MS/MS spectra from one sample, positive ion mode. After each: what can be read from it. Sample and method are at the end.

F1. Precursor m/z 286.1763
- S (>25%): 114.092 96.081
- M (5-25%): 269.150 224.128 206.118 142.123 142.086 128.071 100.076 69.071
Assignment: The ion is C13H24N3O4+. Estimated probability 0.98. RT 143 s.
Peak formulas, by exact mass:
269.150 C13H21N2O4+ (NH3 lost)
224.128 C12H18NO3+ (CH6N2O lost)
206.118 C12H16NO2+ (CH8N2O2 lost)
142.123 C8H16NO+ (C5H8N2O3 lost)
142.086 C7H12NO2+ (C6H12N2O2 lost)
128.071 C6H10NO2+ (C7H14N2O2 lost)
114.092 C6H12NO+ (C7H12N2O3 lost)
100.076 C5H10NO+ (C8H14N2O3 lost)
96.081 C6H10N+ (C7H14N2O4 lost)
69.071 C5H9+

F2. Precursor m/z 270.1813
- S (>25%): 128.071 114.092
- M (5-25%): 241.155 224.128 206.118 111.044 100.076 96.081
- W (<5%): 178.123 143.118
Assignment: The ion is C13H24N3O3+. Another ion of the same compound would help confirm this. Estimated probability 0.93. RT 129 s.
Peak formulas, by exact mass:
241.155 C12H21N2O3+ (CH3N lost)
224.128 C12H18NO3+ (CH6N2 lost)
206.118 C12H16NO2+ (CH8N2O lost)
128.071 C6H10NO2+ (C7H14N2O lost)
114.092 C6H12NO+ (C7H12N2O2 lost)
111.044 C6H7O2+ (C7H17N3O lost)
100.076 C5H10NO+ (C8H14N2O2 lost)
96.081 C6H10N+ (C7H14N2O3 lost)

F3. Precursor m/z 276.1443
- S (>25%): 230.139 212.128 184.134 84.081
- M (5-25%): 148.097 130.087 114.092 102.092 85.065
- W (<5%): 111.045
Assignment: C12H22NO6+; most likely C12H21NO6 as [M+H]+. No structure assigned. Estimated probability 0.97. RT 123 s.
Peak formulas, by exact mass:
230.139 C11H20NO4+ (CH2O2 lost)
212.128 C11H18NO3+ (CH2O2 + H2O lost)
184.134 C10H18NO2+ (C2H4O4 lost)
148.097 C6H14NO3+ (C6H8O3 lost)
130.087 C6H12NO2+ (C6H10O4 lost)
114.092 C6H12NO+ (C6H10O5 lost)
111.045 C6H7O2+ (C6H15NO4 lost)
102.092 C5H12NO+ (C7H10O5 lost)
85.065 C5H9O+ (C7H13NO5 lost)
84.081 C5H10N+ (C7H12O6 lost)

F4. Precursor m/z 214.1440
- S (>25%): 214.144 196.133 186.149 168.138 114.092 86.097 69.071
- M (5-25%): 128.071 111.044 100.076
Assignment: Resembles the [M+H]+ spectrum of 3-hydroxypentanoyl leucine (CCC(O)CC(=O)NC(CC(C)C)C(=O)O, m/z 232.1543); the precursor differs by -H2O. That gives C11H20NO3+. The link is tentative. RT 101 s.
Peak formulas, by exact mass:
214.144 precursor
196.133 C11H18NO2+ (H2O lost)
186.149 C10H20NO2+ (CO lost)
168.138 C10H18NO+ (CH2O2 lost)
114.092 C6H12NO+ (C5H8O2 lost)
100.076 C5H10NO+ (C6H10O2 lost)
86.097 C5H12N+ (C6H8O3 lost)

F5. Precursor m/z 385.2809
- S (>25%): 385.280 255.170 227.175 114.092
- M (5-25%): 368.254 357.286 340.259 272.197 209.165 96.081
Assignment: C19H37N4O4+; most likely C19H36N4O4 as [M+H]+. No structure assigned. Likely class: Carboxylic acids and derivatives. Estimated probability 0.88. RT 137 s.
Peak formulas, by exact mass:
385.280 precursor
272.197 C13H26N3O3+ (C6H11NO lost)
255.170 C13H23N2O3+ (C6H14N2O lost)
227.175 C12H23N2O2+ (C7H14N2O2 lost)
209.165 C12H21N2O+ (C7H16N2O3 lost)
114.092 C6H12NO+
96.081 C6H10N+

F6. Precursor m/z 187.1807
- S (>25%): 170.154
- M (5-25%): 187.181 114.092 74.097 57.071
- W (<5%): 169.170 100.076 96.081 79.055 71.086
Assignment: C10H23N2O+; most likely C10H22N2O as [M+H]+. No structure assigned. Estimated probability 0.98. RT 93 s.
Peak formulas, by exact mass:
187.181 precursor
170.154 C10H20NO+ (NH3 lost)
114.092 C6H12NO+ (C4H11N lost)
100.076 C5H10NO+ (C5H13N lost)
74.097 C4H12N+ (C6H11NO lost)
57.071 C4H9+ (C6H14N2O lost)

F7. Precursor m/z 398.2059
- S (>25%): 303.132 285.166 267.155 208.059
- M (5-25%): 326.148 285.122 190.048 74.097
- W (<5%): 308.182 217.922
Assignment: Not annotated. RT 119 s.

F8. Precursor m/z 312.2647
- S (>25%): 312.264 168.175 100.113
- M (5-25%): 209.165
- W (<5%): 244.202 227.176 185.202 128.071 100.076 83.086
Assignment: The ion is C17H34N3O2+. Estimated probability 0.97. RT 127 s.
Peak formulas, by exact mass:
312.264 precursor
227.176 C12H23N2O2+ (C5H11N lost)
209.165 C12H21N2O+ (C5H13NO lost)
185.202 C11H25N2+ (C6H9NO2 lost)
168.175 C11H22N+ (C6H12N2O2 lost)
128.071 C6H10NO2+ (C11H24N2 lost)
100.113 C6H14N+
100.076 C5H10NO+
83.086 C6H11+

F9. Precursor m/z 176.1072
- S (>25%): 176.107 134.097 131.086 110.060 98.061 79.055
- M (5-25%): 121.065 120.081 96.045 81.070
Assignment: The ion is C11H14NO+. Estimated probability 1.00. RT 110 s.
Peak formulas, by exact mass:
176.107 precursor
134.097 C9H12N+ (C2H2O lost)
131.086 C10H11+ (CH3NO lost)
121.065 C8H9O+ (C3H5N lost)
120.081 C8H10N+ (C3H4O lost)
110.060 C6H8NO+ (C5H6 lost)
98.061 C5H8NO+ (C6H6 lost)
96.045 C5H6NO+ (C6H8 lost)
81.070 C6H9+ (C5H5NO lost)
79.055 C6H7+ (C5H7NO lost)

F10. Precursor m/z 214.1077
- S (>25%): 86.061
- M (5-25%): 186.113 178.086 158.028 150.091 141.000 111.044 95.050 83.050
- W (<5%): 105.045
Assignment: The ion is C10H16NO4+. Likely class: Carboxylic acids and derivatives. Estimated probability 1.00. RT 75 s.
Peak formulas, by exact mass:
186.113 C9H16NO3+ (CO lost)
178.086 C10H12NO2+ (2 H2O lost)
150.091 C9H12NO+ (CH2O2 + H2O lost)
111.044 C6H7O2+ (C4H9NO2 lost)
95.050 C6H7O+ (C4H9NO3 lost)
86.061 C4H8NO+ (C6H8O3 lost)
83.050 C5H7O+ (C5H9NO3 lost)

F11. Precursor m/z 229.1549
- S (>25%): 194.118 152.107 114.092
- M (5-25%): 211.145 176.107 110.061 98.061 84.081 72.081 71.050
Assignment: Best ion formula, uncertain: C11H21N2O3+. Estimated probability 0.90. RT 109 s.
Peak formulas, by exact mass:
211.145 C11H19N2O2+ (H2O lost)
194.118 C11H16NO2+ (H2O + NH3 lost)
176.107 C11H14NO+ (2 H2O + NH3 lost)
152.107 C9H14NO+ (C2H7NO2 lost)
114.092 C6H12NO+ (C5H9NO2 lost)
110.061 C6H8NO+ (C5H13NO2 lost)
98.061 C5H8NO+ (C6H13NO2 lost)
84.081 C5H10N+ (C6H11NO3 lost)
72.081 C4H10N+ (C7H11NO3 lost)
71.050 C4H7O+ (C7H14N2O2 lost)

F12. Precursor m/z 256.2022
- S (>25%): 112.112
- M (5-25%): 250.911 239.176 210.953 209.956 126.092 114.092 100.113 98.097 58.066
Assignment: C13H26N3O2+; most likely C13H25N3O2 as [M+H]+. No structure assigned. Estimated probability 0.81. RT 53 s.
Peak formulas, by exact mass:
239.176 C13H23N2O2+ (NH3 lost)
126.092 C7H12NO+ (C6H14N2O lost)
114.092 C6H12NO+ (C7H14N2O lost)
112.112 C7H14N+ (C6H12N2O2 lost)
100.113 C6H14N+ (C7H12N2O2 lost)
98.097 C6H12N+ (C7H14N2O2 lost)
58.066 C3H8N+ (C10H18N2O2 lost)

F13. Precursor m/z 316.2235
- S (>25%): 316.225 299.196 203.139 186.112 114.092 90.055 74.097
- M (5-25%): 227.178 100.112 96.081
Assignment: C15H30N3O4+; most likely C15H29N3O4 as [M+H]+. No structure assigned. Likely class: Carboxylic acids and derivatives. Estimated probability 0.96. RT 70 s.
Ranked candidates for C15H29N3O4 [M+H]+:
NCCCCCC(=O)NCCCCCC(=O)NCCC(=O)O (in silico): 0.21
not listed: 0.79
Peak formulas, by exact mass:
316.225 precursor
203.139 C9H19N2O3+ (C6H11NO lost)
186.112 C9H16NO3+ (C6H14N2O lost)
114.092 C6H12NO+
100.112 C6H14N+
96.081 C6H10N+
90.055 C3H8NO2+
74.097 C4H12N+

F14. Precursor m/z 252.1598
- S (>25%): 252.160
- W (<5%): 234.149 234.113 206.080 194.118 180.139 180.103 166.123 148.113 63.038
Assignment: The ion is C14H22NO3+. Estimated probability 0.94. RT 56 s.
Peak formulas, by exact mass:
252.160 precursor
234.149 C14H20NO2+ (H2O lost)
194.118 C11H16NO2+ (C3H6O lost)
180.139 C11H18NO+ (C3H4O2 lost)
180.103 C10H14NO2+ (C4H8O lost)
166.123 C10H16NO+ (C4H6O2 lost)
148.113 C10H14N+ (C4H8O3 lost)

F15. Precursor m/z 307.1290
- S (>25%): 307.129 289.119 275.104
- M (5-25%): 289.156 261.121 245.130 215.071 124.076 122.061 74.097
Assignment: The ion is C15H19N2O5+. Estimated probability 0.96. RT 98 s.
Peak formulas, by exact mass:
307.129 precursor
289.119 C15H17N2O4+ (H2O lost)
275.104 C14H15N2O4+ (CH4O lost)
245.130 C14H17N2O2+ (CH2O3 lost)
215.071 C13H11O3+ (C2H8N2O2 lost)
124.076 C7H10NO+ (C8H9NO4 lost)
122.061 C7H8NO+ (C8H11NO4 lost)
74.097 C4H12N+

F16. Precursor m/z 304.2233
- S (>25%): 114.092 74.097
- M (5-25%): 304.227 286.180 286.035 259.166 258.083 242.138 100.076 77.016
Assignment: The ion is C14H30N3O4+. Another ion of the same compound would help confirm this. Estimated probability 0.91. RT 142 s.
Peak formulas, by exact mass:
304.227 precursor
259.166 C12H23N2O4+ (C2H7N lost)
114.092 C6H12NO+ (C8H18N2O3 lost)
100.076 C5H10NO+
74.097 C4H12N+

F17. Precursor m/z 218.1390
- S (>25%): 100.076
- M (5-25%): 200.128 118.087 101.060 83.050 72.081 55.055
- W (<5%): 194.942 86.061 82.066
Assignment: The ion is C10H20NO4+. Estimated probability 1.00. RT 109 s.
Peak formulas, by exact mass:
200.128 C10H18NO3+ (H2O lost)
118.087 C5H12NO2+ (C5H8O2 lost)
101.060 C5H9O2+ (C5H11NO2 lost)
100.076 C5H10NO+ (C5H10O3 lost)
86.061 C4H8NO+ (C6H12O3 lost)
83.050 C5H7O+ (C5H13NO3 lost)
72.081 C4H10N+ (C6H10O4 lost)
55.055 C4H7+ (C6H13NO4 lost)

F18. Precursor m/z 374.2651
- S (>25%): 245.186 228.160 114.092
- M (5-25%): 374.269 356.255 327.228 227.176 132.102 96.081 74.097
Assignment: C18H36N3O5+; most likely C18H35N3O5 as [M+H]+. No structure assigned. Estimated probability 0.99. RT 121 s.
Peak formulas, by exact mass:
374.269 precursor
356.255 C18H34N3O4+ (H2O lost)
327.228 C17H31N2O4+ (CH5NO lost)
245.186 C12H25N2O3+ (C6H11NO2 lost)
228.160 C12H22NO3+ (C6H14N2O2 lost)
227.176 C12H23N2O2+ (C6H13NO3 lost)
132.102 C6H14NO2+
114.092 C6H12NO+
96.081 C6H10N+
74.097 C4H12N+

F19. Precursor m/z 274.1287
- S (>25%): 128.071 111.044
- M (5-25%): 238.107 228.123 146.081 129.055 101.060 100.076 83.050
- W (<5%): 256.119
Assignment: C12H20NO6+; most likely C12H19NO6 as [M+H]+. No structure assigned. Estimated probability 0.96. RT 126 s.
Peak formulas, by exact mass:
256.119 C12H18NO5+ (H2O lost)
228.123 C11H18NO4+ (CH2O2 lost)
146.081 C6H12NO3+ (C6H8O3 lost)
129.055 C6H9O3+ (C6H11NO3 lost)
128.071 C6H10NO2+ (C6H10O4 lost)
111.044 C6H7O2+ (C6H13NO4 lost)
101.060 C5H9O2+ (C7H11NO4 lost)
100.076 C5H10NO+ (C7H10O5 lost)
83.050 C5H7O+ (C7H13NO5 lost)

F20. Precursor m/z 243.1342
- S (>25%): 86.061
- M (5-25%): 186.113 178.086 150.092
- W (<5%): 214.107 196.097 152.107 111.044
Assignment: The ion is C11H19N2O4+. Likely class: Carboxylic acids and derivatives. Estimated probability 0.99. RT 109 s.
Peak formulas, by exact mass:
186.113 C9H16NO3+ (C2H3NO lost)
178.086 C10H12NO2+ (CH7NO2 lost)
150.092 C9H12NO+ (C2H7NO3 lost)
86.061 C4H8NO+ (C7H11NO3 lost)

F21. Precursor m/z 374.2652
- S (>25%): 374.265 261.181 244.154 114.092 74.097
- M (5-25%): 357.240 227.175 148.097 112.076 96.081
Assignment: C18H36N3O5+; most likely C18H35N3O5 as [M+H]+. No structure assigned. Estimated probability 0.98. RT 91 s.
Ranked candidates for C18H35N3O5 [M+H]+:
6-amino-7-(6-aminohexanoylamino)dodecanedioic acid, NCCCCCC(=O)NC(CCCCC(=O)O)C(N)CCCCC(=O)O: 0.12
NCCCCCC(=O)NCCCCCC(=O)NCCCC(O)CC(=O)O (in silico): 0.06
not listed: 0.82
Peak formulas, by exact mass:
374.265 precursor
357.240 C18H33N2O5+ (NH3 lost)
261.181 C12H25N2O4+ (C6H11NO lost)
244.154 C12H22NO4+ (C6H14N2O lost)
148.097 C6H14NO3+
114.092 C6H12NO+
112.076 C6H10NO+
96.081 C6H10N+
74.097 C4H12N+

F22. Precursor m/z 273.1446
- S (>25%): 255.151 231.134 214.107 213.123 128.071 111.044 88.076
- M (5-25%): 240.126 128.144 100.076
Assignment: The ion is C12H21N2O5+. Estimated probability 0.99. RT 90 s.
Peak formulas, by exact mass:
231.134 C10H19N2O4+ (C2H2O lost)
214.107 C10H16NO4+ (C2H5NO lost)
213.123 C10H17N2O3+ (C2H4O2 lost)
128.144 C8H18N+ (C4H3NO5 lost)
128.071 C6H10NO2+ (C6H11NO3 lost)
111.044 C6H7O2+ (C6H14N2O3 lost)
100.076 C5H10NO+ (C7H11NO4 lost)
88.076 C4H10NO+ (C8H11NO4 lost)

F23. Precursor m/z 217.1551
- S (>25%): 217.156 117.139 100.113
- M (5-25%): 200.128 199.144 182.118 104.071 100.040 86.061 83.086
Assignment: C10H21N2O3+; most likely C10H20N2O3 as [M+H]+. No structure assigned. Likely class: Fatty Acyls. Estimated probability 0.98. RT 49 s.
Ranked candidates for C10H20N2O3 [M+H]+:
4-(6-aminohexylamino)-4-oxobutanoic acid, NCCCCCCNC(=O)CCC(=O)O (in silico): 0.17
not listed: 0.83
Peak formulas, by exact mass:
217.156 precursor
200.128 C10H18NO3+ (NH3 lost)
199.144 C10H19N2O2+ (H2O lost)
182.118 C10H16NO2+ (H2O + NH3 lost)
117.139 C6H17N2+ (C4H4O3 lost)
104.071 C4H10NO2+ (C6H11NO lost)
100.113 C6H14N+ (C4H7NO3 lost)
100.040 C4H6NO2+ (C6H15NO lost)
86.061 C4H8NO+ (C6H13NO2 lost)
83.086 C6H11+ (C4H10N2O3 lost)

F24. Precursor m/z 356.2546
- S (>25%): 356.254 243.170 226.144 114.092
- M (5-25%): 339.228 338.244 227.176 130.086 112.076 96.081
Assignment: The ion is C18H34N3O4+. Estimated probability 0.99. RT 105 s.
Peak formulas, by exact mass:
356.254 precursor
339.228 C18H31N2O4+ (NH3 lost)
338.244 C18H32N3O3+ (H2O lost)
243.170 C12H23N2O3+ (C6H11NO lost)
227.176 C12H23N2O2+ (C6H11NO2 lost)
226.144 C12H20NO3+ (C6H14N2O lost)
130.086 C6H12NO2+
114.092 C6H12NO+
112.076 C6H10NO+
96.081 C6H10N+

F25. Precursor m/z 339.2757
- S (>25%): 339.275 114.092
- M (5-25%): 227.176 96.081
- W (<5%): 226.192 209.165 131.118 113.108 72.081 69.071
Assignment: Best ion formula, uncertain: C18H35N4O2+. Estimated probability 0.89. RT 139 s.
Peak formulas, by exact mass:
339.275 precursor
227.176 C12H23N2O2+ (C6H12N2 lost)
226.192 C12H24N3O+ (C6H11NO lost)
209.165 C12H21N2O+ (C6H14N2O lost)
131.118 C6H15N2O+
114.092 C6H12NO+
113.108 C6H13N2+
96.081 C6H10N+
69.071 C5H9+

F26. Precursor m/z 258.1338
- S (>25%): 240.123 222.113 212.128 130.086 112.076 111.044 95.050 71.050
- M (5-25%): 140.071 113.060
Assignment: The ion is C12H20NO5+. Estimated probability 1.00. RT 138 s.
Peak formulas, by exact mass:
240.123 C12H18NO4+ (H2O lost)
222.113 C12H16NO3+ (2 H2O lost)
212.128 C11H18NO3+ (CH2O2 lost)
140.071 C7H10NO2+ (C5H10O3 lost)
130.086 C6H12NO2+ (C6H8O3 lost)
113.060 C6H9O2+ (C6H11NO3 lost)
112.076 C6H10NO+ (C6H10O4 lost)
111.044 C6H7O2+ (C6H13NO3 lost)
95.050 C6H7O+ (C6H13NO4 lost)
71.050 C4H7O+ (C8H13NO4 lost)

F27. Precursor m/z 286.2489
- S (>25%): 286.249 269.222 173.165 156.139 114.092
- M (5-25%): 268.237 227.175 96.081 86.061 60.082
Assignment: C15H32N3O2+; most likely C15H31N3O2 as [M+H]+. No structure assigned. Estimated probability 0.98. RT 116 s.
Ranked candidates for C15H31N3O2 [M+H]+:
6-amino-N-[6-oxo-6-(propylamino)hexyl]hexanamide, CCCNC(=O)CCCCCNC(=O)CCCCCN: 0.30
not listed: 0.70
Peak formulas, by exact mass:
286.249 precursor
269.222 C15H29N2O2+ (NH3 lost)
227.175 C12H23N2O2+ (C3H9N lost)
173.165 C9H21N2O+ (C6H11NO lost)
156.139 C9H18NO+ (C6H14N2O lost)
114.092 C6H12NO+ (C9H20N2O lost)
96.081 C6H10N+ (C9H22N2O2 lost)
86.061 C4H8NO+
60.082 C3H10N+

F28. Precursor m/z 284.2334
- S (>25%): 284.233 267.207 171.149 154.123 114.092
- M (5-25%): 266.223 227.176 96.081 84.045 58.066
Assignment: C15H30N3O2+; most likely C15H29N3O2 as [M+H]+. No structure assigned. Estimated probability 0.98. RT 101 s.
Peak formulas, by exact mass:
284.233 precursor
267.207 C15H27N2O2+ (NH3 lost)
266.223 C15H28N3O+ (H2O lost)
227.176 C12H23N2O2+ (C3H7N lost)
171.149 C9H19N2O+ (C6H11NO lost)
154.123 C9H16NO+ (C6H14N2O lost)
114.092 C6H12NO+ (C9H18N2O lost)
96.081 C6H10N+ (C9H20N2O2 lost)
84.045 C4H6NO+
58.066 C3H8N+

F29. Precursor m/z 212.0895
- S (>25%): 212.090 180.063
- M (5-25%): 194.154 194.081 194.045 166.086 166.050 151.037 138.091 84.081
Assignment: C8H15NNaO4+; most likely C8H15NO4 as [M+Na]+. No structure assigned. Likely class: Carboxylic acids and derivatives. Another ion of the same compound would help confirm this. Estimated probability 0.90. RT 96 s.
Peak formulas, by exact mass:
212.090 precursor
180.063 C7H11NNaO3+ (CH4O lost)
151.037 C6H8NaO3+ (C2H7NO lost)
84.081 C5H10N+ (C3H5NaO4 lost)

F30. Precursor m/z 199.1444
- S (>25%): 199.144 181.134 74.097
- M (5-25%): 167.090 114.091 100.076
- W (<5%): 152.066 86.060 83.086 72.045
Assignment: Best ion formula, uncertain: C10H19N2O2+. Estimated probability 0.80. RT 78 s.
Peak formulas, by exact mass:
199.144 precursor
181.134 C10H17N2O+ (H2O lost)
114.091 C6H12NO+ (C4H7NO lost)
100.076 C5H10NO+ (C5H9NO lost)
83.086 C6H11+ (C4H8N2O2 lost)
74.097 C4H12N+ (C6H7NO2 lost)
72.045 C3H6NO+ (C7H13NO lost)

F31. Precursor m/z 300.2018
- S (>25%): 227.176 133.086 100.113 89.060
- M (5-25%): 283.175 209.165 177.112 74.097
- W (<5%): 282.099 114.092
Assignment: The ion is C12H30NO7+. Likely class: Organooxygen compounds. Estimated probability 1.00. RT 130 s.
Peak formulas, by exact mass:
283.175 C12H27O7+ (NH3 lost)
133.086 C6H13O3+ (C6H17NO4 lost)
89.060 C4H9O2+

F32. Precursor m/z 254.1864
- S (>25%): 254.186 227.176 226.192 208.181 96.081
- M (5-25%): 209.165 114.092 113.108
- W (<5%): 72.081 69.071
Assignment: The ion is C13H24N3O2+. Estimated probability 0.95. RT 122 s.
Peak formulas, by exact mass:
254.186 precursor
227.176 C12H23N2O2+ (HCN lost)
226.192 C12H24N3O+ (CO lost)
209.165 C12H21N2O+ (CH3NO lost)
208.181 C12H22N3+ (CH2O2 lost)
114.092 C6H12NO+ (C7H12N2O lost)
113.108 C6H13N2+ (C7H11NO2 lost)
96.081 C6H10N+ (C7H14N2O2 lost)
69.071 C5H9+ (C8H15N3O2 lost)

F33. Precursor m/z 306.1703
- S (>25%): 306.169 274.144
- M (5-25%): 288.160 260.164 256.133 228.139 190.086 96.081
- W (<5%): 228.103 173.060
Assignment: C17H24NO4+; most likely C17H23NO4 as [M+H]+. No structure assigned. Estimated probability 0.86. RT 141 s.
Peak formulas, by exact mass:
306.169 precursor
288.160 C17H22NO3+ (H2O lost)
274.144 C16H20NO3+ (CH4O lost)
256.133 C16H18NO2+ (CH6O2 lost)
228.139 C15H18NO+ (C2H6O3 lost)
228.103 C14H14NO2+ (C3H10O2 lost)
190.086 C11H12NO2+ (C6H12O2 lost)
173.060 C11H9O2+ (C6H15NO2 lost)
96.081 C6H10N+

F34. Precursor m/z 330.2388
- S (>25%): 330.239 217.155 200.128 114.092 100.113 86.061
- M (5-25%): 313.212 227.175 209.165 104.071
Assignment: C16H32N3O4+; most likely C16H31N3O4 as [M+H]+. No structure assigned. Likely class: Carboxylic acids and derivatives. Estimated probability 0.99. RT 87 s.
Ranked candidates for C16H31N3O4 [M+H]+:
NCCCCCC(=O)NCCCCCC(=O)NCCCC(=O)O (in silico): 0.21
not listed: 0.79
Peak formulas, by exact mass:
330.239 precursor
313.212 C16H29N2O4+ (NH3 lost)
227.175 C12H23N2O2+ (C4H9NO2 lost)
217.155 C10H21N2O3+ (C6H11NO lost)
209.165 C12H21N2O+ (C4H11NO3 lost)
200.128 C10H18NO3+ (C6H14N2O lost)
114.092 C6H12NO+
104.071 C4H10NO2+
100.113 C6H14N+
86.061 C4H8NO+

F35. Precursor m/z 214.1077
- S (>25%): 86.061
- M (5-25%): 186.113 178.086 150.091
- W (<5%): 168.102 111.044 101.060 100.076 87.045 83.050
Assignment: The ion is C10H16NO4+. Likely class: Carboxylic acids and derivatives. Estimated probability 1.00. RT 109 s.
Peak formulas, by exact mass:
186.113 C9H16NO3+ (CO lost)
178.086 C10H12NO2+ (2 H2O lost)
168.102 C9H14NO2+ (CH2O2 lost)
150.091 C9H12NO+ (CH2O2 + H2O lost)
111.044 C6H7O2+ (C4H9NO2 lost)
87.045 C4H7O2+ (C6H9NO2 lost)
86.061 C4H8NO+ (C6H8O3 lost)
83.050 C5H7O+ (C5H9NO3 lost)

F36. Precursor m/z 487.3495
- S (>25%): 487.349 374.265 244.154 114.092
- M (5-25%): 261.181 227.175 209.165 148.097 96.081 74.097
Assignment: C24H47N4O6+; most likely C24H46N4O6 as [M+H]+. No structure assigned. Estimated probability 0.96. RT 143 s.
Ranked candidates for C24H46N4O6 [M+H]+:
NCCCCCC(=O)NCCCCCC(=O)NCCCCCC(=O)NCCCCC(O)C(=O)O (in silico): 0.15
not listed: 0.85
Peak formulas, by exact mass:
487.349 precursor
374.265 C18H36N3O5+ (C6H11NO lost)
261.181 C12H25N2O4+
227.175 C12H23N2O2+
209.165 C12H21N2O+
148.097 C6H14NO3+
114.092 C6H12NO+
96.081 C6H10N+
74.097 C4H12N+

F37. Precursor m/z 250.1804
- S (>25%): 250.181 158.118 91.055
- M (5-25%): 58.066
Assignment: C15H24NO2+; most likely C15H24NO2 as [M]+. No structure assigned. Estimated probability 0.91. RT 139 s.
Ranked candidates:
C[N+](C)(CCCCCC(=O)O)Cc1ccccc1 as [M]+ (in silico): 0.21
8-(benzylamino)octanoic acid, O=C(O)CCCCCCCNCc1ccccc1 as [M+H]+: 0.03
not listed: 0.76
Peak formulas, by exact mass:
250.181 precursor
158.118 C8H16NO2+ (C7H8 lost)
91.055 C7H7+ (C8H17NO2 lost)
58.066 C3H8N+ (C12H16O2 lost)

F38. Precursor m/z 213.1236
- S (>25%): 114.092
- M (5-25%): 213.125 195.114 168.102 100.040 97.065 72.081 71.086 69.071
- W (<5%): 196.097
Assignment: The ion is C10H17N2O3+. Estimated probability 1.00. RT 86 s.
Peak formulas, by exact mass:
213.125 precursor
195.114 C10H15N2O2+ (H2O lost)
168.102 C9H14NO2+ (CH3NO lost)
114.092 C6H12NO+ (C4H5NO2 lost)
100.040 C4H6NO2+ (C6H11NO lost)
97.065 C6H9O+ (C4H8N2O2 lost)
72.081 C4H10N+ (C6H7NO3 lost)
71.086 C5H11+ (C5H6N2O3 lost)
69.071 C5H9+ (C5H8N2O3 lost)

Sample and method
Source given for the study: environmental samples
Acquired on: Q Exactive HF
Preparation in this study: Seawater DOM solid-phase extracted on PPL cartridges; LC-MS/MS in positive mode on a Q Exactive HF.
Setting: incubation experiment E2
Material: seawater dissolved organic matter
Method: LC-MS/MS positive mode, Q Exactive HF
Extract: PPL solid-phase extraction
Project: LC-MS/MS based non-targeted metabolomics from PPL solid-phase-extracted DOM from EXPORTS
